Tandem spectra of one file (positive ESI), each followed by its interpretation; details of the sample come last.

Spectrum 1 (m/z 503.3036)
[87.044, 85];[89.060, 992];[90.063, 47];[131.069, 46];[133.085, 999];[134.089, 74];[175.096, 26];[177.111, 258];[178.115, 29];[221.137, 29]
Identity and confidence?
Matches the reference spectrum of undecaethylene glycol. Formula C22H46O12, ion [M+H]+, structure OCCOCCOCCOCCOCCOCCOCCOCCOCCOCCOCCO. Stereochemistry is not determined. Retention time: 222 s.
Assigned peaks: 87.044: C4H7O2+; 89.060: C4H9O2+; 131.069: C6H11O3+; 133.085: C6H13O3+; 175.096: C8H15O4+; 177.111: C8H17O4+; 221.137: C10H21O5+

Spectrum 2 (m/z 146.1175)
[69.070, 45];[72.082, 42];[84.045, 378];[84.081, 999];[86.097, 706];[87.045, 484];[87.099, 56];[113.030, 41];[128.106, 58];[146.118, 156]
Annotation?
Composition C7H16NO2+; not identified further. Retention time: 14 s.
Assigned peaks: 69.070: C5H9+; 84.045: C4H6NO+; 84.081: C5H10N+; 86.097: C5H12N+; 87.045: C4H7O2+; 128.106: C7H14NO+; 146.118: precursor

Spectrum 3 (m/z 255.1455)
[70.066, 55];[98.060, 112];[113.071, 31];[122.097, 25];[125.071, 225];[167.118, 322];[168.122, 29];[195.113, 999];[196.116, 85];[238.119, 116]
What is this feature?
Composition C11H19N4O3+; not identified further. Retention time: 29 s.
Assigned peaks: 70.066: C4H8N+; 98.060: C5H8NO+; 125.071: C6H9N2O+; 167.118: C9H15N2O+; 195.113: C10H15N2O2+; 238.119: C11H16N3O3+
Candidates for C11H18N4O3 [M+H]+, with the chance of each: NC(O)=NCCCC1NC(=O)C2CCCN2C1=O (in silico) (12%); none of these (88%)

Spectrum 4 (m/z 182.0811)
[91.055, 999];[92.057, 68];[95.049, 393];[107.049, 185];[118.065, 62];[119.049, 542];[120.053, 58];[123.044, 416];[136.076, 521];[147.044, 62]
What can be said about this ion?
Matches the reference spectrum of Tyrosine. Formula C9H11NO3, ion [M+H]+, structure NC(Cc1ccc(O)cc1)C(=O)O. Retention time: 19 s.
Assigned peaks: 91.055: C7H7+ benzyl/tropylium; 95.049: C6H7O+; 107.049: C7H7O+ hydroxybenzyl; 118.065: C8H8N+; 119.049: C8H7O+; 123.044: C7H7O2+; 136.076: C8H10NO+ tyrosine immonium; 147.044: C9H7O2+

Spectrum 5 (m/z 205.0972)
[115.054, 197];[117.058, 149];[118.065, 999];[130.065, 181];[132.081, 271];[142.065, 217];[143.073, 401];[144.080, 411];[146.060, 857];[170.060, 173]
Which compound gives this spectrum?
Putatively Tryptophan (C11H12N2O2, [M+H]+): NC(Cc1c[nH]c2ccccc12)C(=O)O. Retention time: 53 s.
Assigned peaks: 115.054: C9H7+; 118.065: C8H8N+; 130.065: C9H8N+ indolylmethyl (quinolinium); 132.081: C9H10N+; 142.065: C10H8N+; 144.080: C10H10N+; 146.060: C9H8NO+; 170.060: C11H8NO+

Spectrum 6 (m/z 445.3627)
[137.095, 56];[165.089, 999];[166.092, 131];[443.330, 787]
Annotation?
No annotation. Retention time: 468 s.

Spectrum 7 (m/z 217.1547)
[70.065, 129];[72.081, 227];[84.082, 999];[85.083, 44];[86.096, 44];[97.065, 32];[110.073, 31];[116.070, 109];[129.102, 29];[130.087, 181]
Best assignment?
C10H21N2O3+; most likely C10H20N2O3 as [M+H]+. No structure assigned. Class: Carboxylic acids and derivatives. Retention time: 23 s.
Assigned peaks: 70.065: C4H8N+; 72.081: C4H10N+; 84.082: C5H10N+; 86.096: C5H12N+; 116.070: C5H10NO2+; 130.087: C6H12NO2+
Candidates for C10H20N2O3 [M+H]+, with the chance of each: 2-amino-6-morpholin-4-ylhexanoic acid, NC(CCCCN1CCOCC1)C(=O)O (16%); none of these (84%)

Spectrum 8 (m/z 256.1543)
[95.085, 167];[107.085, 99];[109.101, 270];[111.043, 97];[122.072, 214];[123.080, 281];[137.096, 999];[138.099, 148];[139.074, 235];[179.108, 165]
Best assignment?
Composition C13H22NO4+; not identified further. Retention time: 623 s.
Assigned peaks: 95.085: C7H11+; 107.085: C8H11+; 109.101: C8H13+; 111.043: C6H7O2+; 137.096: C9H13O+; 139.074: C8H11O2+

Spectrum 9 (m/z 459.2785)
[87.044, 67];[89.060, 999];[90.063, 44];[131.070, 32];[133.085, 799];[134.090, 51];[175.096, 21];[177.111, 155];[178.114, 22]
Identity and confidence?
Tentative: decaethylene glycol (C20H42O11, [M+H]+), OCCOCCOCCOCCOCCOCCOCCOCCOCCOCCO, or a close isomer. Retention time: 217 s.
Assigned peaks: 87.044: C4H7O2+; 89.060: C4H9O2+; 131.070: C6H11O3+; 133.085: C6H13O3+; 175.096: C8H15O4+; 177.111: C8H17O4+

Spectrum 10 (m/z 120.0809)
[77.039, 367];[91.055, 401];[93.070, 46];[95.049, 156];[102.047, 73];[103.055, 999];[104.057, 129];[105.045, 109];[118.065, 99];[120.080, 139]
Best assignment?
Composition C8H10N+; not identified further. Retention time: 28 s.
Assigned peaks: 77.039: C6H5+; 91.055: C7H7+; 93.070: C7H9+; 103.055: C8H7+; 120.080: precursor

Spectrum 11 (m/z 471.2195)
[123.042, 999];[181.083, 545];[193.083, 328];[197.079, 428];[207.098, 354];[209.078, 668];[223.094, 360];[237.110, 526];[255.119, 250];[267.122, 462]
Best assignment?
No annotation. Retention time: 754 s.

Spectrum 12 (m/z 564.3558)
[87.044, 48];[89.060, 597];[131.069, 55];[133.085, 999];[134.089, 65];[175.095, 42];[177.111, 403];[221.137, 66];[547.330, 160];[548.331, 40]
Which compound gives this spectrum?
[M+NH4]+, C24H50O13, OCCOCCOCCOCCOCCOCCOCCOCCOCCOCCOCCOCCO, dodecaethylene glycol [level 2] No standard was run, so an isomer is possible. Retention time: 228 s.
Assigned peaks: 87.044: C4H7O2+; 89.060: C4H9O2+; 131.069: C6H11O3+; 133.085: C6H13O3+; 175.095: C8H15O4+; 177.111: C8H17O4+; 221.137: C10H21O5+; 547.330: C24H51O13+

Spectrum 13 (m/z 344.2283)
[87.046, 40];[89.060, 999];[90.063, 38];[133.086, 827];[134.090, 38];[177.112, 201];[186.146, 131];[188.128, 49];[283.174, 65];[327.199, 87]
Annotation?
C14H30O8, seen as [M+NH4]+; assigned to heptaethylene glycol, OCCOCCOCCOCCOCCOCCOCCO. Retention time: 186 s.
Assigned peaks: 89.060: C4H9O2+; 133.086: C6H13O3+; 177.112: C8H17O4+; 188.128: C9H18NO3+; 283.174: C12H27O7+; 327.199: C14H31O8+
Candidates for C14H30O8 [M+NH4]+, with the chance of each: heptaethylene glycol, OCCOCCOCCOCCOCCOCCOCCO (93%); none of these (7%)

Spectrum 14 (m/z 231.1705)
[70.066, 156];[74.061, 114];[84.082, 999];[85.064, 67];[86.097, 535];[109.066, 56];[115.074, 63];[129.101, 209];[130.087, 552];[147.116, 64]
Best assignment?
C11H23N2O3+; most likely C11H22N2O3 as [M+H]+. No structure assigned. Retention time: 41 s.
Assigned peaks: 70.066: C4H8N+; 74.061: C3H8NO+; 84.082: C5H10N+; 85.064: C5H9O+; 86.097: C5H12N+; 109.066: C7H9O+; 129.101: C6H13N2O+; 130.087: C6H12NO2+
Candidates for C11H22N2O3 [M+H]+, with the chance of each: 6-amino-2-(3-methylbutanoylamino)hexanoic acid, CC(C)CC(=O)NC(CCCCN)C(=O)O (12%); Lys-C5:0, CCCCC(=O)NC(CCCCN)C(=O)O (in silico) (5%); none of these (83%)

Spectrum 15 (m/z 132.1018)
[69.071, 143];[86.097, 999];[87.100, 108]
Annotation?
Composition C6H14NO2+; not identified further. May be an in-source fragment. Retention time: 19 s.
Assigned peaks: 69.071: C5H9+; 86.097: C5H12N+

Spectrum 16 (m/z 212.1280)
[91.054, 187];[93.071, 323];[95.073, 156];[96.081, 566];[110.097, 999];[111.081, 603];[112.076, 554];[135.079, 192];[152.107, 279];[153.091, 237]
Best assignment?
Composition C11H18NO3+; not identified further. Retention time: 788 s.
Assigned peaks: 91.054: C7H7+; 93.071: C7H9+; 96.081: C6H10N+; 110.097: C7H12N+; 111.081: C7H11O+; 112.076: C6H10NO+; 135.079: C9H11O+; 152.107: C9H14NO+; 153.091: C9H13O2+

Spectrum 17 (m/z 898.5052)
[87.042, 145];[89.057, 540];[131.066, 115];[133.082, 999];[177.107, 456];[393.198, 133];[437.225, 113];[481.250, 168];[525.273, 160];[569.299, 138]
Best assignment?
Unassigned. Retention time: 292 s.

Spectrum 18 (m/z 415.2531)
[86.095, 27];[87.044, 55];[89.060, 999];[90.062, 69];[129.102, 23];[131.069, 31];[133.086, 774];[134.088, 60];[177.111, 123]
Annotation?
[M+H]+ of C18H38O10. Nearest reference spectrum Nonaethylene glycol, OCCOCCOCCOCCOCCOCCOCCOCCOCCO; the fit is partial, so an isomer is as likely. Retention time: 210 s.
Assigned peaks: 87.044: C4H7O2+; 89.060: C4H9O2+; 131.069: C6H11O3+; 133.086: C6H13O3+; 177.111: C8H17O4+

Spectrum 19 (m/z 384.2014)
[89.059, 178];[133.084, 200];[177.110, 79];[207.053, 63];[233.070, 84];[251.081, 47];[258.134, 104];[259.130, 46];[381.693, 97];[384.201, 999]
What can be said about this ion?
No annotation. Retention time: 247 s.

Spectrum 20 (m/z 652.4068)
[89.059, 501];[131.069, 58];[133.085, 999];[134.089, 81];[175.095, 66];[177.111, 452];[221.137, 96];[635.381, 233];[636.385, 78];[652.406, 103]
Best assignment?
Tentative: HO-PEG14-OH (C28H58O15, [M+NH4]+), OCCOCCOCCOCCOCCOCCOCCOCCOCCOCCOCCOCCOCCOCCO, or a close isomer. Retention time: 237 s.
Assigned peaks: 89.059: C4H9O2+; 131.069: C6H11O3+; 133.085: C6H13O3+; 175.095: C8H15O4+; 177.111: C8H17O4+; 221.137: C10H21O5+; 652.406: precursor

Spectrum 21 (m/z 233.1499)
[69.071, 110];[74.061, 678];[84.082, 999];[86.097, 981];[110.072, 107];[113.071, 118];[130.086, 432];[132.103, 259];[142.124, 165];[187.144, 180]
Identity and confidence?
C10H21N2O4+; most likely C10H20N2O4 as [M+H]+. No structure assigned. Class: Carboxylic acids and derivatives. Retention time: 33 s.
Assigned peaks: 69.071: C5H9+; 74.061: C3H8NO+; 84.082: C5H10N+; 86.097: C5H12N+; 113.071: C5H9N2O+; 130.086: C6H12NO2+; 132.103: C6H14NO2+; 187.144: C9H19N2O2+
Candidates for C10H20N2O4 [M+H]+, with the chance of each: Thr-Ile, CCC(C)C(NC(=O)C(N)C(C)O)C(=O)O (18%); Threonylleucine, CC(C)CC(NC(=O)C(N)C(C)O)C(=O)O (6%); none of these (76%)

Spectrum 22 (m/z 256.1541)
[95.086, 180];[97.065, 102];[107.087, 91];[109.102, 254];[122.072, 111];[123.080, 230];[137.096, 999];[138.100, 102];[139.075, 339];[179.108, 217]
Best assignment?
Composition C13H22NO4+; not identified further. Retention time: 649 s.
Assigned peaks: 95.086: C7H11+; 97.065: C6H9O+; 109.102: C8H13+; 137.096: C9H13O+; 139.075: C8H11O2+; 179.108: C11H15O2+

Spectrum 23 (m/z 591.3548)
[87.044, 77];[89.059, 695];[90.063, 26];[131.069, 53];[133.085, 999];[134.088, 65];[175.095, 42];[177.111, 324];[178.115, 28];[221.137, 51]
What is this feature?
[M+H]+, C26H54O14, OCCOCCOCCOCCOCCOCCOCCOCCOCCOCCOCCOCCOCCO, HO-PEG13-OH [level 2]. Retention time: 233 s.
Assigned peaks: 87.044: C4H7O2+; 89.059: C4H9O2+; 131.069: C6H11O3+; 133.085: C6H13O3+; 175.095: C8H15O4+; 177.111: C8H17O4+; 221.137: C10H21O5+

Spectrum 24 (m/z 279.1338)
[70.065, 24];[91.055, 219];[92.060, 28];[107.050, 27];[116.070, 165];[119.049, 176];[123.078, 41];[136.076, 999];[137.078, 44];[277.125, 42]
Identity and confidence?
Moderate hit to tyrosyl-proline, NC(Cc1ccc(O)cc1)C(=O)N1CCCC1C(=O)O; C14H18N2O4 as [M+H]+. The formula is firmer than the structure. Retention time: 40 s.
Assigned peaks: 70.065: C4H8N+; 91.055: C7H7+; 116.070: C5H10NO2+; 119.049: C8H7O+; 136.076: C8H10NO+

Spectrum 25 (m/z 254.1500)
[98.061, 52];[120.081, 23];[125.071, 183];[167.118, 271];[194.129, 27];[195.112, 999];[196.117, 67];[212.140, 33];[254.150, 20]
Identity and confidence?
C12H20N3O3+; most likely C12H19N3O3 as [M+H]+. No structure assigned. Retention time: 48 s.
Assigned peaks: 98.061: C5H8NO+; 125.071: C6H9N2O+; 167.118: C9H15N2O+; 195.112: C10H15N2O2+; 254.150: precursor
Candidates for C12H19N3O3 [M+H]+, with the chance of each: CC(=O)NCCCC1NC(=O)C2CCCN2C1=O (in silico) (22%); none of these (78%)

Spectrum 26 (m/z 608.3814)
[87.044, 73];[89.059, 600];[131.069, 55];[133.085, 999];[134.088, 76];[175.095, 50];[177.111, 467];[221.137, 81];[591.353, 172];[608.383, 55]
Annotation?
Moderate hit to HO-PEG13-OH, OCCOCCOCCOCCOCCOCCOCCOCCOCCOCCOCCOCCOCCO; C26H54O14 as [M+NH4]+. The formula is firmer than the structure. Retention time: 234 s.
Assigned peaks: 87.044: C4H7O2+; 89.059: C4H9O2+; 133.085: C6H13O3+; 177.111: C8H17O4+; 221.137: C10H21O5+; 591.353: C26H55O14+; 608.383: precursor

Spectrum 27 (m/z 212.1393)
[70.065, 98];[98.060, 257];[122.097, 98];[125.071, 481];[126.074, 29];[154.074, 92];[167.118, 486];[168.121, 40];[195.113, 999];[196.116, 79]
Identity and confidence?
Composition C10H18N3O2+; not identified further. Class: Carboxylic acids and derivatives. Retention time: 15 s.
Assigned peaks: 70.065: C4H8N+; 98.060: C5H8NO+; 122.097: C8H12N+; 125.071: C6H9N2O+; 167.118: C9H15N2O+; 195.113: C10H15N2O2+
Candidates, with the chance of each: NCCCC1NC(=O)C2CCCN2C1=O as [M+H]+ (21%); 3,6-bis(prop-2-enyl)piperazine-2,5-dione, C=CCC1NC(=O)C(CC=C)NC1=O as [M+NH4]+ (6%); C=CCC1NC(=O)C2CCCN2C1=O as [M+NH4]+ (5%); O=C1C2CCCN2C(=O)C2CCCN12 as [M+NH4]+ (3%); none of these (65%)

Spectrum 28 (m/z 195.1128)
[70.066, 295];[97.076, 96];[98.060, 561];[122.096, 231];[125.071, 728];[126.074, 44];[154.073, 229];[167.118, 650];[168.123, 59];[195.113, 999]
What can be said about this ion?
Composition C10H15N2O2+; not identified further. Retention time: 15 s.
Assigned peaks: 97.076: C5H9N2+; 98.060: C5H8NO+; 122.096: C8H12N+; 125.071: C6H9N2O+; 167.118: C9H15N2O+; 195.113: precursor

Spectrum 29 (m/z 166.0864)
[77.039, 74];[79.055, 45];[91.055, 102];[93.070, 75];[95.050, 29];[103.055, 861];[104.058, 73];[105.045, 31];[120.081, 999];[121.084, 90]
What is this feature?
[M+H]+ of Phenylalanine (C9H11NO2); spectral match. NC(Cc1ccccc1)C(=O)O Stereochemistry is not determined. Retention time: 28 s.
Assigned peaks: 79.055: C6H7+; 91.055: C7H7+ benzyl/tropylium; 93.070: C7H9+; 95.050: C6H7O+; 103.055: C8H7+; 120.081: C8H10N+ phenylalanine immonium

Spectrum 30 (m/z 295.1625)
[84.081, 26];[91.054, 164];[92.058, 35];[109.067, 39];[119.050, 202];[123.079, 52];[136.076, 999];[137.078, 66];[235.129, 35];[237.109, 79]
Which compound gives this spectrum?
H-Tyr-Leu-OH, CC(C)CC(NC(=O)C(N)Cc1ccc(O)cc1)C(=O)O or a close isomer (C15H22N2O4, [M+H]+). Class: Carboxylic acids and derivatives. Retention time: 198 s.
Assigned peaks: 91.054: C7H7+; 119.050: C8H7O+; 136.076: C8H10NO+
Candidates for C15H22N2O4 [M+H]+, with the chance of each: H-Tyr-Leu-OH, CC(C)CC(NC(=O)C(N)Cc1ccc(O)cc1)C(=O)O (20%); H-Tyr-Ile-OH, CCC(C)C(NC(=O)C(N)Cc1ccc(O)cc1)C(=O)O (9%); none of these (71%)

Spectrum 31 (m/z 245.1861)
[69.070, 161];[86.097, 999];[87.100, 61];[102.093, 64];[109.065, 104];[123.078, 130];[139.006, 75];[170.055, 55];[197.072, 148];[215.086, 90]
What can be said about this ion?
C12H25N2O3+; most likely C12H24N2O3 as [M+H]+. No structure assigned. Retention time: 163 s.
Assigned peaks: 69.070: C5H9+; 86.097: C5H12N+; 109.065: C7H9O+

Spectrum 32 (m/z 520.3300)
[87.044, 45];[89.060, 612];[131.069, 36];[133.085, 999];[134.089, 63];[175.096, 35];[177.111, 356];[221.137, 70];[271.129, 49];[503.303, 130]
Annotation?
Neutral formula C22H46O12 ([M+NH4]+); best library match undecaethylene glycol, SMILES OCCOCCOCCOCCOCCOCCOCCOCCOCCOCCOCCO. Retention time: 222 s.
Assigned peaks: 87.044: C4H7O2+; 89.060: C4H9O2+; 131.069: C6H11O3+; 133.085: C6H13O3+; 175.096: C8H15O4+; 177.111: C8H17O4+; 221.137: C10H21O5+; 503.303: C22H47O12+

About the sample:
Source: Homo sapiens
Acquired on: maXis
Study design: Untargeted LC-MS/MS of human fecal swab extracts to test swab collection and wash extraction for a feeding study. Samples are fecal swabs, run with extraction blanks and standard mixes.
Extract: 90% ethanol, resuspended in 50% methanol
Material: feces (swab extract)
Method: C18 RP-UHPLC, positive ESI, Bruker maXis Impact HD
Data set: feeding study
Repository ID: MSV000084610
